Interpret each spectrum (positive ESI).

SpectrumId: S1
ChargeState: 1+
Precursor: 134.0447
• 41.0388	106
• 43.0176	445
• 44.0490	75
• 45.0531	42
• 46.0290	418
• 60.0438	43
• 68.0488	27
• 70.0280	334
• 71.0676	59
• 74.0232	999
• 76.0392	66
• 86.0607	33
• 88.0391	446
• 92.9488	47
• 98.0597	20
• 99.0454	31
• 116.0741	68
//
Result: Putatively Aspartic acid (C4H7NO4, [M+H]+): NC(CC(=O)O)C(=O)O. Class: Carboxylic acids and derivatives. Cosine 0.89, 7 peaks.
Annotated peaks: 88.0391 = C3H6NO2+ loss of CH2O2 | 74.0232 = C2H4NO2+ loss of C2H4O2 | 70.0280 = C3H4NO+ loss of CH2O2 + H2O | 46.0290 = CH4NO+ loss of C3H4O3 | 44.0490 = C2H6N+ loss of C2H2O4 | 43.0176 = C2H3O+ loss of C2H5NO3

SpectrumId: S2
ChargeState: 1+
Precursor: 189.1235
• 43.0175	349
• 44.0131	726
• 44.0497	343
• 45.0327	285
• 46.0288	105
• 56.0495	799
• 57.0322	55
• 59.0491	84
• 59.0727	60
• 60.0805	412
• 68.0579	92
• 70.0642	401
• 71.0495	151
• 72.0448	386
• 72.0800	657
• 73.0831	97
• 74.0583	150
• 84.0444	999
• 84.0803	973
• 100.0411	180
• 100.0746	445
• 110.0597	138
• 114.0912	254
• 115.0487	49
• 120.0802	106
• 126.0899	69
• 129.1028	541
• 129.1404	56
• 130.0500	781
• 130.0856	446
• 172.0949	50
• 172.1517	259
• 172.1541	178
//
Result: Ion formula C8H17N2O3+; adduct and structure open. Estimated probability 0.99.
Annotated peaks: 130.0856 = C6H12NO2+ loss of C2H5NO | 130.0500 = C5H8NO3+ loss of C3H9N | 129.1028 = C6H13N2O+ loss of C2H4O2 | 114.0912 = C6H12NO+ loss of C2H5NO2 | 110.0597 = C6H8NO+ loss of C2H9NO2 | 84.0803 = C5H10N+ loss of C3H7NO3 | 84.0444 = C4H6NO+ loss of C4H11NO2 | 72.0800 = C4H10N+ loss of C4H7NO3 | 72.0448 = C3H6NO+ loss of C5H11NO2 | 71.0495 = C4H7O+ loss of C4H10N2O2 | 70.0642 = C4H8N+ loss of C4H9NO3 | 60.0805 = C3H10N+ loss of C5H7NO3 | 59.0491 = C3H7O+ loss of C5H10N2O2 | 56.0495 = C3H6N+ loss of C5H11NO3 | 46.0288 = CH4NO+ loss of C7H13NO2 | 45.0327 = C2H5O+ loss of C6H12N2O2 | 44.0497 = C2H6N+ loss of C6H11NO3 | 44.0131 = CH2NO+ loss of C7H15NO2 | 43.0175 = C2H3O+ loss of C6H14N2O2
Ranked candidates: 0.09 CC(NC(=O)C[N+](C)(C)C)C(=O)[O-] as [M]+ | 0.04 CC(=O)NC(C[N+](C)(C)C)C(=O)O as [M]+ (in silico) | 0.87 something else

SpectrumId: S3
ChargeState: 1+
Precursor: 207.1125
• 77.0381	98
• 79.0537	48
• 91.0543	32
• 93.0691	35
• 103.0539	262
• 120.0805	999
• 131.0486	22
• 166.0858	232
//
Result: C11H15N2O2+; most likely C11H14N2O2 as [M+H]+. No structure assigned. Class: Carboxylic acids and derivatives. Estimated probability 0.98.
Annotated peaks: 166.0858 = C9H12NO2+ loss of C2H3N | 120.0805 = C8H10N+ loss of C3H5NO2 | 103.0539 = C8H7+ loss of C3H8N2O2 | 79.0537 = C6H7+ loss of C5H8N2O2 | 77.0381 = C6H5+ loss of C5H10N2O2
Ranked candidates for C11H14N2O2 [M+H]+: 0.17 CC(N)=NC(Cc1ccccc1)C(=O)O (in silico) | 0.83 something else

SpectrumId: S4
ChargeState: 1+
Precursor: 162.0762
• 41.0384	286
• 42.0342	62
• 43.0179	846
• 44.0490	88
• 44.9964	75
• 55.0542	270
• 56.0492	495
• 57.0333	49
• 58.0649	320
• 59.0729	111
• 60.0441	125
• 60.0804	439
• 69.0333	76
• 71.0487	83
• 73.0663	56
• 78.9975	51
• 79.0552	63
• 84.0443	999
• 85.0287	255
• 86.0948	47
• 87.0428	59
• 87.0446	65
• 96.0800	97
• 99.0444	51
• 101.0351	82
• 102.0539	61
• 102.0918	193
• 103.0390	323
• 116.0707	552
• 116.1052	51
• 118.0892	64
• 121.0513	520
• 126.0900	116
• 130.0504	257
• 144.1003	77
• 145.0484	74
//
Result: Ion formula C6H12NO4+; adduct and structure open. Estimated probability 1.00.
Annotated peaks: 130.0504 = C5H8NO3+ loss of CH4O | 116.0707 = C5H10NO2+ loss of CH2O2 | 103.0390 = C4H7O3+ loss of C2H5NO | 99.0444 = C5H7O2+ loss of CH5NO2 | 87.0446 = C4H7O2+ loss of C2H5NO2 | 85.0287 = C4H5O2+ loss of C2H7NO2 | 84.0443 = C4H6NO+ loss of C2H6O3 | 71.0487 = C4H7O+ loss of C2H5NO3 | 69.0333 = C4H5O+ loss of C2H7NO3 | 60.0804 = C3H10N+ loss of C3H2O4 | 60.0441 = C2H6NO+ loss of C4H6O3 | 58.0649 = C3H8N+ loss of C3H4O4 | 57.0333 = C3H5O+ loss of C3H7NO3 | 56.0492 = C3H6N+ loss of C3H6O4 | 55.0542 = C4H7+ loss of C2H5NO4 | 44.9964 = CHO2+ loss of C5H11NO2 | 44.0490 = C2H6N+ loss of C4H6O4 | 43.0179 = C2H3O+ loss of C4H9NO3 | 42.0342 = C2H4N+ loss of C4H8O4 | 41.0384 = C3H5+ loss of C3H7NO4

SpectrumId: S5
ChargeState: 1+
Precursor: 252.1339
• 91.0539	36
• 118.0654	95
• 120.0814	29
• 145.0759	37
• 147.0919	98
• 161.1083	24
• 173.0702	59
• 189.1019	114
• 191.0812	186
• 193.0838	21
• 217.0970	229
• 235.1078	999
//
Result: Ion formula C12H18N3O3+; adduct and structure open. Estimated probability 0.91.
Annotated peaks: 235.1078 = C12H15N2O3+ loss of NH3 | 217.0970 = C12H13N2O2+ loss of H2O + NH3 | 191.0812 = C10H11N2O2+ loss of C2H7NO | 189.1019 = C11H13N2O+ loss of CH5NO2 | 173.0702 = C10H9N2O+ loss of C2H9NO2 | 147.0919 = C9H11N2+ loss of C3H7NO3 | 118.0654 = C8H8N+ loss of C4H10N2O3
